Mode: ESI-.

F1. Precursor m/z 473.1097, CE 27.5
59.0139: 42 C2H3O2-
71.0139: 11 C3H3O2-
85.0296: 13 C4H5O2-
113.0246: 12 C5H5O3-
117.0348: 35 C8H5O-
161.0247: 19 C9H5O3-
267.0706: 21
269.0459: 10 C15H9O5-
281.0459: 19 C16H9O5-
282.0536: 13 C16H10O5-•
283.0616: 44 C16H11O5-
293.0453: 13 C17H9O5-
295.0609: 12 C17H11O5-
297.0770: 28 C17H13O5-
311.0566: 89 C17H11O6-
323.0562: 26 C18H11O6-
325.0723: 17 C18H13O6-
353.0670: 66 C19H13O7-
383.0782: 10 C20H15O8- loss of C3H6O3
413.0882: 79 C21H17O9- loss of C2H4O2
414.0914: 12
473.1089: 100 C23H21O11- (precursor)
Identity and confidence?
Composition C23H21O11-; not identified further. Confidence 1.00.

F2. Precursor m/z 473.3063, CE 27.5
59.0138: 2
121.0660: 11 C8H9O-
133.0663: 3
149.0974: 100 C10H13O-
150.1012: 5
163.1133: 4
297.1864: 9 C20H25O2-
311.2021: 28 C21H27O2-
312.2047: 2
323.2020: 21 C22H27O2-
473.3074: 97 C32H41O3- (precursor)
Annotation?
Composition C32H41O3-; not identified further. Confidence 0.99.

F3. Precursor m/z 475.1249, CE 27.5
59.0139: 9 C2H3O2-
63.0241: 3
65.0033: 7 C4HO-
71.0138: 2
83.0139: 5 C4H3O2-
85.0295: 2
93.0348: 8 C6H5O-
103.0038: 5 C3H3O4-
107.0141: 13
119.0505: 35 C8H7O-
135.0454: 5 C8H7O2-
151.0039: 41
177.0195: 5 C9H5O4-
181.1235: 4 C11H17O2-
207.1026: 2
209.0823: 11 C11H13O4-
271.0615: 100 C15H11O5-
272.0652: 7
Annotation?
Likely formula C23H24O11 ([M-H]-, ion C23H23O11-). Likely class: Flavonoids. Confidence 0.98.

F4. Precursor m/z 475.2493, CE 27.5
65.0033: 3 C4HO-
109.0657: 2
131.0874: 1
132.0582: 18 C9H8O-•
133.0663: 9 C9H9O-
161.0975: 3 C11H13O-
164.0480: 9 C9H8O3-•
176.0112: 2
187.1130: 50 C13H15O-
188.1162: 2
189.0191: 2
201.0195: 1
201.0556: 2 C12H9O3-
219.1401: 4 C14H19O2-
229.0509: 1
243.1389: 4 C16H19O2-
244.0737: 2
287.1291: 27 C17H19O4-
288.1318: 2
301.1448: 2 C18H21O4-
313.1451: 2
475.2491: 100 C30H35O5- (precursor)
What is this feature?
Composition C30H35O5-; not identified further. Likely class: Flavonoids. Confidence 1.00.

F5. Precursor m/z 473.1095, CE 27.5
59.0139: 8 C2H3O2-
77.0399: 3
93.0347: 4
117.0348: 16 C8H5O-
135.0454: 4
149.0247: 3
161.0246: 7 C9H5O3-
163.0403: 5 C9H7O3-
268.0386: 4
269.0456: 6 C15H9O5-
281.0461: 8 C16H9O5-
283.0615: 52 C16H11O5-
284.0645: 3
293.0464: 4
295.0623: 4
311.0566: 100 C17H11O6-
312.0597: 8
323.0564: 10 C18H11O6-
341.0668: 14 C18H13O7-
353.0673: 4 C19H13O7-
413.0879: 21 C21H17O9- loss of C2H4O2
473.1093: 41 C23H21O11- (precursor)
Identity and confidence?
Composition C23H21O11-; not identified further. Likely class: Flavonoids. Confidence 1.00.

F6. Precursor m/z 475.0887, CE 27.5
55.0188: 2
57.0346: 11 C3H5O-
59.0138: 32 C2H3O2-
71.0139: 10 C3H3O2-
72.9931: 5 C2HO3-
75.0089: 2
83.0140: 2
84.0217: 3
85.0296: 100 C4H5O2-
87.0090: 3
89.0245: 6 C3H5O3-
101.0245: 4
113.0249: 3
121.0295: 10 C7H5O2-
129.0195: 10 C5H5O4-
135.0453: 13 C8H7O2-
147.0302: 16 C5H7O5-
179.0350: 4
191.0200: 46 C6H7O7-
251.0562: 7 C12H11O6-
295.0468: 2
313.0563: 22 C13H13O9-
Annotation?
Likely formula C22H20O12 ([M-H]-, ion C22H19O12-). Confidence 0.98.

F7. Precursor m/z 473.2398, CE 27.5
59.0139: 100 C2H3O2-
71.0139: 6 C3H3O2-
75.0088: 4 C2H3O3-
85.0296: 7 C4H5O2-
87.0089: 3
89.0245: 2
99.0087: 3
113.0246: 9 C5H5O3-
179.1078: 4 C11H15O2-
249.0621: 7 C9H13O8-
267.0723: 22 C9H15O9-
429.1762: 7 C20H29O10- loss of C3H8
Best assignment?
Best ion formula, uncertain: C23H37O10-. Confidence 0.51.

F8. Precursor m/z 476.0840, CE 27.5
55.0188: 2
57.0346: 10 C3H5O-
59.0139: 10 C2H3O2-
61.9885: 5
71.0140: 7 C3H3O2-
72.9931: 3
75.0088: 4
83.0141: 3
84.0216: 3
85.0296: 100 C4H5O2-
86.0331: 2
87.0089: 2
96.9601: 4
122.0250: 12 C6H4NO2-
129.0196: 9 C5H5O4-
135.0455: 9 C8H7O2-
147.0302: 23 C5H7O5-
179.0349: 5 C9H7O4-
191.0200: 51 C6H7O7-
209.0299: 2
252.0514: 7 C11H10NO6-
314.0520: 18 C12H12NO9-
What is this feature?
Best ion formula, uncertain: C21H18NO12-. Confidence 0.59.

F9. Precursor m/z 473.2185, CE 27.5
59.0139: 100 C2H3O2-
119.0502: 5 C8H7O-
133.0661: 3
219.0666: 5 C12H11O4-
327.0497: 3
339.1228: 4
413.0476: 21
413.1247: 9
437.0923: 2
Identity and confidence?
Composition C26H33O8-; not identified further. Confidence 0.90.

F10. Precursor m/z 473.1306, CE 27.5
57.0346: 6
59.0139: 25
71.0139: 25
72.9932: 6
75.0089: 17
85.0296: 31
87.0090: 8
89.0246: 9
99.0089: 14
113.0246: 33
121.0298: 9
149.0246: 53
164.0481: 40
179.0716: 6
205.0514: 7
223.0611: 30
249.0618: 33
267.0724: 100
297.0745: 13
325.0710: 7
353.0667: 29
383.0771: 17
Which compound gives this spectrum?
Unassigned.

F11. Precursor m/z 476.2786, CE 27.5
78.9591: 45 O3P-
96.9696: 2
140.0120: 5 C2H7NO4P-
152.9959: 6 C3H6O5P-
171.0067: 5 C3H8O6P-
196.0381: 9 C5H11NO5P-
214.0489: 3
279.2331: 100 C18H31O2-
280.2364: 9
476.2787: 39 C23H43NO7P- (precursor)
Identity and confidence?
lysophosphatidylethanolamine; LPE 18:2; C23H44NO7P; [M-H]-.

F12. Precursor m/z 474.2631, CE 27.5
59.0139: 2
78.9592: 45 O3P-
140.0121: 6 C2H7NO4P-
152.9960: 5 C3H6O5P-
171.0068: 4
196.0382: 14 C5H11NO5P-
214.0491: 2
277.2174: 100 C18H29O2-
278.2207: 9
474.2632: 37 C23H41NO7P- (precursor)
What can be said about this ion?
Level 3: LPE 18:3 | C23H42NO7P | [M-H]-.

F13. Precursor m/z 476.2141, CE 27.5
59.0139: 29 C2H3O2-
61.9884: 16
71.0139: 10 C3H3O2-
74.0248: 42 C2H4NO2-
89.0246: 11 C3H5O3-
101.0246: 5 C4H5O3-
104.0356: 20 C3H6NO3-
113.0247: 5 C5H5O3-
165.1288: 10 C11H17O-
208.1709: 64 C13H22NO-
209.1747: 5
222.1500: 19 C13H20NO2-
234.1500: 5 C14H20NO2-
240.1603: 5 C13H22NO3-
252.1608: 23 C14H22NO3-
266.1395: 8 C14H20NO4-
278.1402: 9 C15H20NO4-
284.1508: 9 C14H22NO5-
314.1613: 100 C15H24NO6-
315.0880: 11
315.1637: 8
476.2140: 18 C21H34NO11- (precursor)
What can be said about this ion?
Composition C21H34NO11-; not identified further. Confidence 0.99.

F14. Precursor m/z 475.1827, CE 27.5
59.0139: 100 C2H3O2-
61.9884: 5
71.0139: 15 C3H3O2-
73.0296: 7 C3H5O2-
85.0297: 8 C4H5O2-
89.0248: 5 C3H5O3-
101.0246: 16 C4H5O3-
113.0245: 7 C5H5O3-
119.0506: 4
137.0244: 6 C7H5O3-
165.1287: 18 C11H17O-
170.0221: 14 C7H6O5-•
183.1391: 31 C11H19O2-
195.1396: 11 C12H19O2-
207.1026: 23 C12H15O3-
227.1292: 41 C12H19O4-
228.1320: 3
251.1285: 5 C14H19O4-
285.0399: 4
286.0401: 5
287.0473: 5
415.2348: 4
What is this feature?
Likely formula C21H32O12 ([M-H]-, ion C21H31O12-). Confidence 0.93.

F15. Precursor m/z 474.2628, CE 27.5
78.9592: 7 O3P-
140.0123: 2
214.0487: 3
277.2175: 100 C18H29O2-
278.2207: 8
474.2640: 8 C23H41NO7P- (precursor)
What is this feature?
LPE 18:3, C23H42NO7P, [M-H]-; lysophosphatidylethanolamine by its class-specific fragments.

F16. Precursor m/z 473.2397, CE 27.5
59.0139: 100 C2H3O2-
71.0139: 4
85.0296: 3
Which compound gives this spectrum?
Best ion formula, uncertain: C23H37O10-. Confidence 0.51.

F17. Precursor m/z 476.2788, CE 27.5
78.9591: 5 O3P-
140.0122: 2
214.0484: 3
279.2331: 100 C18H31O2-
280.2366: 8
476.2791: 8 C23H43NO7P- (precursor)
Which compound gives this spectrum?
[M-H]- of LPE 18:2, C23H44NO7P (rule-based lipid annotation).

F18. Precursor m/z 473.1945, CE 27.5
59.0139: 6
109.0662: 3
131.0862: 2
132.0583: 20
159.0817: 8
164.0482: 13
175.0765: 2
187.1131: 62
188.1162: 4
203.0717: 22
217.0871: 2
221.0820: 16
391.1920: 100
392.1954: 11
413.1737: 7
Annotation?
No annotation.

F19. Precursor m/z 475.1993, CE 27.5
59.0138: 7 C2H3O2-
71.0139: 2
83.0140: 2
109.0297: 2
111.0088: 1
119.0503: 3 C8H7O-
123.0093: 3
137.0246: 17 C7H5O3-
138.0326: 11 C7H6O3-•
139.0400: 2
165.0921: 6 C10H13O2-
170.0223: 41 C7H6O5-•
206.0947: 2
207.1028: 72 C12H15O3-
208.1064: 5
219.1017: 3
311.0562: 2
312.1376: 4
313.1444: 7 C19H21O4-
475.1975: 100 C25H31O9- (precursor)
What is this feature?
Likely formula C25H32O9 ([M-H]-, ion C25H31O9-). Confidence 0.99.

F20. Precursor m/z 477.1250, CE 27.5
59.0138: 11 C2H3O2-
71.0139: 6 C3H3O2-
85.0298: 4 C4H5O2-
89.0246: 6 C3H5O3-
101.0246: 3
109.0296: 44 C6H5O2-
113.0246: 2
152.0117: 4
153.0195: 100 C7H5O4-
154.0227: 2
195.0300: 22 C9H7O5-
255.0511: 8 C11H11O7-
315.0724: 96 C13H15O9-
316.0758: 5
477.1249: 22 C19H25O14- (precursor)
Annotation?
Composition C19H25O14-; not identified further. Confidence 1.00.

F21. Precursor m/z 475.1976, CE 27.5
59.0138: 5 C2H3O2-
83.0140: 2
109.0297: 2
119.0504: 3
123.0089: 3
137.0246: 17 C7H5O3-
138.0325: 9 C7H6O3-•
165.0922: 7 C10H13O2-
170.0222: 44 C7H6O5-•
171.0259: 1
207.1027: 73 C12H15O3-
208.1060: 4
219.1026: 3
238.0847: 2
312.1372: 3
313.1446: 6 C19H21O4-
475.1975: 100 C25H31O9- (precursor)
What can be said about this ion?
Likely formula C25H32O9 ([M-H]-, ion C25H31O9-). Confidence 0.99.

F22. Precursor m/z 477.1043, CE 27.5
59.0138: 11
149.0245: 7
152.0121: 3
199.0397: 4 C12H7O3-
215.0352: 4 C12H7O4-
227.0341: 4
227.1187: 3
242.0224: 9
243.0300: 41 C13H7O5-
244.0338: 3
257.0456: 11 C14H9O5-
270.0172: 11
271.0250: 42
272.0295: 3
285.0408: 22 C15H9O6-
286.0480: 8 C15H10O6-•
299.0198: 9
300.0272: 9 C15H8O7-•
314.0436: 45 C16H10O7-•
315.0495: 14
315.0876: 7
477.1031: 100 C22H21O12- (precursor)
Identity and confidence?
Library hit: Isorhamnetin-3-O-glucoside; C22H22O12; [M-H]-; COc1cc(-c2oc3cc(O)cc(O)c3c(=O)c2OC2OC(CO)C(O)C(O)C2O)ccc1O. Isomers are not excluded. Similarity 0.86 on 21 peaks.

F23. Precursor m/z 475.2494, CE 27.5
65.0033: 3 C4HO-
109.0661: 2
131.0868: 2
132.0583: 19 C9H8O-•
133.0662: 9 C9H9O-
135.0824: 2
161.0973: 3 C11H13O-
164.0482: 10 C9H8O3-•
176.0116: 2
187.1130: 57 C13H15O-
188.1163: 3
201.0196: 2
201.0564: 2
219.0667: 2 C12H11O4-
219.1391: 4 C14H19O2-
243.1392: 4 C16H19O2-
255.1755: 3 C18H23O-
259.1332: 2
287.1293: 30 C17H19O4-
288.1326: 2
301.1449: 2 C18H21O4-
475.2493: 100 C30H35O5- (precursor)
Best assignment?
Composition C30H35O5-; not identified further. Confidence 1.00.

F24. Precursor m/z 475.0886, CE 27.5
57.0346: 12 C3H5O-
59.0139: 33 C2H3O2-
61.9884: 5
71.0139: 9 C3H3O2-
83.0137: 4
85.0296: 100 C4H5O2-
89.0247: 4 C3H5O3-
93.0348: 5 C6H5O-
101.0245: 4 C4H5O3-
113.0247: 3
119.0503: 10 C8H7O-
129.0196: 16 C5H5O4-
137.0246: 7 C7H5O3-
147.0302: 24 C5H7O5-
163.0403: 10 C9H7O3-
191.0200: 41 C6H7O7-
209.0304: 20 C6H9O8-
267.0508: 3
313.0594: 4
320.0934: 4
329.0523: 7 C13H13O10-
355.0696: 6
Identity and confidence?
Likely formula C22H20O12 ([M-H]-, ion C22H19O12-). Confidence 1.00.

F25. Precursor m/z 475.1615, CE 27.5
59.0139: 12 C2H3O2-
71.0140: 4
133.0661: 5 C9H9O-
137.9960: 7
170.0222: 6
178.0638: 5
205.0512: 5 C11H9O4-
206.0584: 8
207.1030: 10 C12H15O3-
233.0459: 6 C12H9O5-
234.0534: 35 C12H10O5-•
245.0454: 3
262.0484: 23 C13H10O6-•
271.2281: 8
399.1093: 10 C21H19O8- loss of C3H8O2
411.1098: 7 C22H19O8- loss of C2H8O2
415.2731: 6
427.1030: 14 C22H19O9- loss of C2H8O
433.2811: 11
442.1259: 5
457.1508: 100 C24H25O9- loss of H2O
458.1529: 12
Annotation?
Best ion formula, uncertain: C24H27O10-. Confidence 0.83.

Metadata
Study organism: Rhynchosia volubilis
MS platform: Q Exactive
Data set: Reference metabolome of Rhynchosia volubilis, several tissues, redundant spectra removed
